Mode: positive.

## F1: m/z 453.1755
435.1668, 100% C22H27O9+ (loss of H2O)
109.0656, 85% C7H9O+
357.1351, 84% C20H21O6+ (loss of C2H8O4)
95.0500, 81% C6H7O+
375.1457, 80% C20H23O7+ (loss of C2H6O3)
315.1246, 80% C18H19O5+ (loss of C4H10O5)
329.1409, 79% C19H21O5+ (loss of C3H8O5)
227.1077, 71% C15H15O2+
269.1188, 70% C17H17O3+ (loss of C5H12O7)
83.0501, 68% C5H7O+
421.1576, 68%
453.1775, 67% C22H29O10+ precursor
201.0919, 66% C13H13O2+
311.1291, 65% C19H19O4+ (loss of C3H10O6)
119.0863, 63% C9H11+
389.1633, 62%
417.1497, 61%
137.0603, 61% C8H9O2+
283.1340, 60% C18H19O3+ (loss of C4H10O7)
147.0810, 59% C10H11O+
93.0708, 59% C7H9+
297.1140, 59%
Ion C22H29O10+, likely [M+H]+ of C22H28O10; structure open. Elutes at 6.0 min.

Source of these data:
Listed for the study as a whole: Synechococcus, environmental samples
Acquired on: Q Exactive
Method: Pos mode, MS2
Material: marine DOM
Study: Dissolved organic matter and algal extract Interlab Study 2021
